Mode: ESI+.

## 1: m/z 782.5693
184.074	100
146.983	10	C4H4O4P+
361.277	6
723.488	6	C39H73NaO8P+ (C3H9N lost)
577.514	5
599.501	4
639.577	3
337.286	3
724.486	3
641.577	3
185.075	3
314.081	3
339.294	2
600.503	2
601.514	2
726.529	2
389.296	2
Best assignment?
The ion is C42H82NNaO8P+. Likely class: Glycerophospholipids. Estimated probability 0.97. RT 6.7 min.

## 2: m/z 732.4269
415.255	100
201.122	29	C9H17N2O3+
562.322	28
298.177	26
185.093	23	C8H13N2O3+
416.258	21
318.185	19	C22H24NO+
120.081	17	C8H10N+
231.169	17	C11H23N2O3+
332.159	17
280.166	16	C14H22N3O3+
597.336	14	C31H45N6O6+
171.112	13	C8H15N2O2+
615.350	12
245.130	12	C19H17+
427.231	10
167.083	9
417.254	9
445.244	8
598.337	8
331.180	7
399.239	7
563.331	6
270.189	6	C7H24N7O4+
587.348	6
273.158	6
314.149	6	C17H20N3O3+
397.242	6
Best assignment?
C36H58N7O9+; most likely C36H57N7O9 as [M+H]+. No structure assigned. Estimated probability 0.90. RT 4.2 min.

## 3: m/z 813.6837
184.073	100
207.999	23	C5H7NO6P+
629.549	15
627.529	12
630.552	10
274.091	8
366.141	8
606.551	7
186.078	6
342.308	6
605.543	6
339.295	6
168.065	6	C8H10NO3+
273.162	5
352.286	5
341.324	5
338.117	5
125.002	4
375.269	4	C27H35O+
572.702	4
184.110	4	C6H19NO3P+
358.148	4
628.525	4
237.177	4
374.266	4	C23H36NO3+
208.045	4
187.107	4	C8H15N2O3+
672.617	4
Best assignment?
[M+H]+ of SM 42:2;O2, C47H93N2O6P (rule-based lipid annotation). RT 6.3 min.

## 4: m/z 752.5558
361.271	100	C23H37O3+
184.076	47
362.280	28	C19H41NO3P+
392.289	25	C20H43NO4P+
363.284	16
613.547	12
121.105	11
307.296	9
389.297	9
387.284	8
269.227	8	C20H29+
390.276	7
245.223	7
133.103	7
189.165	7
612.523	7
364.283	6
151.150	6
711.424	6
157.100	6
386.268	6
104.121	6
129.058	6
692.853	6
131.091	6
577.515	6	C37H69O4+
203.182	5
365.303	5	C23H41O3+
Identity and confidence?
The ion is C43H79NO7P+. Estimated probability 0.99. RT 6.9 min.

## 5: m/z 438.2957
266.283	100	C18H36N+
267.286	22
284.295	19	C18H38NO+
155.012	6
98.986	4
364.259	4	C18H39NO4P+ (C3H6O2 lost)
285.294	3
268.290	2
Best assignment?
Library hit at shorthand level: LPE O-16:1 | C21H44NO6P | [M+H]+. Belongs to ether lysophosphatidylethanolamine. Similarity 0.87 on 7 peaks. RT 6.9 min.

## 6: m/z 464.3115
292.299	100	C20H38N+
310.309	24	C20H40NO+
293.304	13
446.297	6
390.270	5
464.310	5	precursor
155.010	4	C3H8O5P+
294.311	3
109.105	3
83.088	3
311.334	2
97.104	2
198.054	2
98.986	2
What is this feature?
C23H46NO6P, [M+H]+: LPE O-18:2 or an isomer (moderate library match). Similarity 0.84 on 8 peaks. RT 7.0 min.

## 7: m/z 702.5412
339.289	100	C21H39O3+
184.074	69
364.261	23
340.290	20
561.526	11	C37H69O3+
282.286	9
279.269	8	C19H35O+
313.271	7	C19H37O3+
337.272	7	C21H37O3+
135.122	6
341.297	6
184.110	6	C6H19NO3P+
344.140	5
266.285	5	C18H36N+
185.089	5
339.341	5
588.311	5
562.526	5
265.016	5
110.073	4
140.077	4
545.313	4
308.300	4
139.112	4	C9H15O+
471.250	4
211.217	4
129.100	4
265.254	4
What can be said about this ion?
The ion is C39H77NO7P+. Estimated probability 1.00. RT 6.6 min.

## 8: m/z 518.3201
184.074	100
459.244	31	C21H41NaO7P+ (C3H9N lost)
104.110	20
313.272	14	C19H37O3+
460.247	11
146.982	9	C2H5NaO4P+
419.248	6
461.250	5
335.213	4
273.324	4
478.226	4
143.008	3
515.362	3
172.957	3
314.272	3
231.982	3
333.158	3
447.261	3
249.176	3
415.270	3
257.239	3
124.999	2
86.103	2
184.121	2
415.223	2
490.367	2
207.055	2
237.105	2
Which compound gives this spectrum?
The ion is C24H50NNaO7P+. Likely class: Glycerophospholipids. Estimated probability 1.00. RT 6.7 min.

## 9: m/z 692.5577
184.072	100
185.077	12
357.225	11
552.528	11
125.001	11
692.565	9	precursor
235.001	9
417.231	8
143.119	8
190.974	8
102.095	8
130.105	8
230.152	7	C15H20NO+
550.516	7	C35H68NO3+
485.008	7
507.779	7
186.080	7
237.105	7
411.168	7
509.751	7
551.517	6
421.221	6
530.793	6
625.566	6
155.012	6
312.292	6
140.064	6
284.114	6
Best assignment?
ether phosphatidylcholine; PC O-30:0; C38H78NO7P; [M+H]+. RT 6.9 min.

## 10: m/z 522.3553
184.072	100
339.291	14
185.080	13	C9H13O4+
111.125	8
481.236	7
337.107	6
86.102	6
167.985	6
313.293	6
131.086	5	C10H11+
225.163	5	C17H21+
136.126	5
107.088	5
348.274	5
133.103	5
136.153	5
370.002	5
321.216	5	C16H34O4P+
166.945	4
125.000	4	C2H6O4P+
351.938	4
198.980	4
516.388	4
354.288	4
168.983	4
272.931	4
250.085	3
337.264	3
What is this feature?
The ion is C26H53NO7P+. Estimated probability 0.99. RT 6.6 min.

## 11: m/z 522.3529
184.073	100
339.290	38	C21H39O3+
341.301	16
280.180	10
424.469	9
125.005	9
157.110	9
183.033	9
349.187	8
445.276	8
522.350	8	precursor
421.230	7
190.965	7
337.261	7
337.199	7
204.093	7
310.126	7
357.236	6
377.213	6
104.109	6
463.216	6
505.377	5
184.104	5
451.229	5
194.951	5
293.140	5
Annotation?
The ion is C26H53NO7P+. Estimated probability 0.98. RT 7.0 min.

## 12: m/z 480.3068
339.289	100	C21H39O3+
337.274	36	C21H37O3+
109.109	13
338.273	10
176.156	10
247.236	10
340.284	10	C20H38NO3+
184.090	9
360.173	9
308.290	8
190.981	8
95.086	7	C7H11+
217.056	7
121.063	7
339.334	7
341.309	7
142.025	7	C2H9NO4P+
115.076	6	C6H11O2+
249.111	6	C14H17O4+
123.114	6
311.253	6
293.183	6
240.102	6
363.287	6
137.139	6
188.925	6
125.001	5
335.040	5
Annotation?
Level 3: LPE 18:1 | C23H46NO7P | [M+H]+. RT 6.3 min.

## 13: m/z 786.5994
184.074	100
605.544	49
603.535	15	C39H71O4+
185.077	9
786.599	7	precursor
606.547	7
604.539	4
265.249	4
352.285	4
125.003	4
784.580	3
341.302	3
137.132	2
309.205	2
577.496	2
113.135	2
97.105	2
What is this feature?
Fragments are those of a phosphatidylcholine. Mass fits PC 36:2, C44H84NO8P, as [M+H]+. RT 6.3 min.

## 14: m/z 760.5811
184.074	100
185.079	17
577.528	13	C34H74O4P+
747.706	9
465.237	9
601.055	8
323.194	8
528.963	8
440.790	8
693.379	8
214.131	8
186.042	7
197.101	7
569.355	7
571.254	7
724.032	7
464.874	7
608.907	7
758.370	7
723.718	7
352.276	7
215.155	6
605.559	6	C36H78O4P+
708.630	6
468.729	6
554.886	6
701.300	6
481.817	6
Which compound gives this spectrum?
Lipid: PC 34:1 (C42H82NO8P, [M+H]+). RT 5.3 min.

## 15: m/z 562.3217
245.128	100	C14H17N2O2+
332.160	86	C17H22N3O4+
185.092	72	C8H13N2O3+
314.150	67	C17H20N3O3+
201.125	59	C12H15N3+•
120.084	55
167.085	54	C13H11+
217.134	54	C13H17N2O+
415.254	44	C19H35N4O6+
562.324	42	precursor
298.179	40	C19H24NO2+
173.129	39
280.162	36
157.099	30
223.107	29	C11H15N2O3+
417.248	26	C22H33N4O4+
427.234	25	C23H31N4O4+
399.237	20
416.259	19
333.162	18
231.168	17
118.089	17
246.130	16
445.243	15	C23H33N4O5+
145.098	14
316.188	14
213.088	13	C12H11N3O+•
263.104	13
Which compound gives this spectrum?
C28H44N5O7+; most likely C28H43N5O7 as [M+H]+. No structure assigned. Likely class: Polypeptides. Estimated probability 0.98. RT 3.9 min.
Possible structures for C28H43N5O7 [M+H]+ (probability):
- CCC(C)C(NC(=O)C(CO)NC(=O)C1CCCN1C(=O)C(N)Cc1ccccc1)C(=O)NC(C(=O)O)C(C)C (in silico) (7%)
- CC(C)CC(NC(=O)C(CO)NC(=O)C1CCCN1C(=O)C(N)Cc1ccccc1)C(=O)NC(C(=O)O)C(C)C (in silico) (5%)
- not listed (88%)

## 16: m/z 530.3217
389.302	100	C25H41O3+
390.307	35
121.104	12
358.302	11
339.284	10
135.120	10
145.105	10
93.072	8
189.165	8
95.089	7
133.104	6
203.180	5	C15H23+
149.132	5	C11H17+
137.101	5
129.074	4
391.312	4
91.056	4
341.291	4
81.093	4
313.244	4
109.069	4
81.076	4
130.071	3
298.087	3
243.204	3
98.109	3
200.137	3
230.135	3
Best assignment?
Level 3: LPE 22:4 | C27H48NO7P | [M+H]+. RT 6.9 min.

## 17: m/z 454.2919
313.272	100	C19H37O3+
282.280	23	C18H36NO+
314.272	20
257.249	18
258.254	14
109.106	13
95.089	12
239.243	10
160.140	9
124.087	9
97.105	9
207.140	9
360.844	9
110.073	9
114.091	9	C6H12NO+
96.013	8
170.015	8
179.021	8
275.248	8
339.218	7
283.279	7
372.235	7
358.244	7
114.002	7
354.869	7
111.047	7
199.146	7
121.063	6
What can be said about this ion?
[M+H]+ of LPE 16:0, C21H44NO7P (rule-based lipid annotation). RT 6.6 min.

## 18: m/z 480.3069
339.287	100	C21H39O3+
340.292	22
308.294	12	C20H38NO+
121.103	10
109.104	9
135.119	8
247.241	6	C18H31+
163.148	6	C12H19+
81.074	5
97.105	5
265.252	4	C18H33O+
123.116	4	C9H15+
95.087	4
111.118	4
149.132	3
191.189	3
341.293	2
111.083	2
125.098	2
What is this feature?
[M+H]+ of LPE 18:1, C23H46NO7P (rule-based lipid annotation). RT 6.7 min.

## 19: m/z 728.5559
339.286	100	C21H39O3+
184.075	27
363.285	17
337.269	16
340.290	12
392.285	11
390.277	7
294.308	7
265.247	7
111.116	6	C8H15+
585.499	6	C35H70O4P+
391.277	6
364.253	5
224.146	5
589.557	5	C39H73O3+
121.102	5	C9H13+
263.239	4
223.089	4
682.479	4
97.103	4
372.877	4
86.098	4
332.292	4
726.541	4
196.079	4
300.293	4
584.520	4
341.287	4
What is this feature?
The ion is C41H79NO7P+. Likely class: Glycerophospholipids. Estimated probability 0.99. RT 7.0 min.

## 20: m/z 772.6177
184.074	100
185.074	19
437.193	18
770.597	8
438.195	7
265.252	7	C18H33O+
186.081	7
195.008	6
173.127	5
727.690	5
84.084	5
590.931	5
637.333	5
570.265	5
589.153	4
340.290	4
279.270	4
455.167	4
119.090	4
265.207	4
440.460	4
589.970	4
646.969	4
339.290	4	C21H39O3+
711.534	4
109.110	4
164.006	4
400.191	4
What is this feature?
[M+H]+ of PC O-36:2, C44H86NO7P (rule-based lipid annotation). RT 6.0 min.

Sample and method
Organism: Homo sapiens
Mass spectrometer: maXis
Study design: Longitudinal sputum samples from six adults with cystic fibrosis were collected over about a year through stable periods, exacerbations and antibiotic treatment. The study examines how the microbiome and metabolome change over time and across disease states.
Extract: ethyl acetate and methanol
Material: sputum
Clinical group: cystic fibrosis
Method: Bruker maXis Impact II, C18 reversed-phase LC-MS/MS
Project: Longitudinal CF Sputum Samples
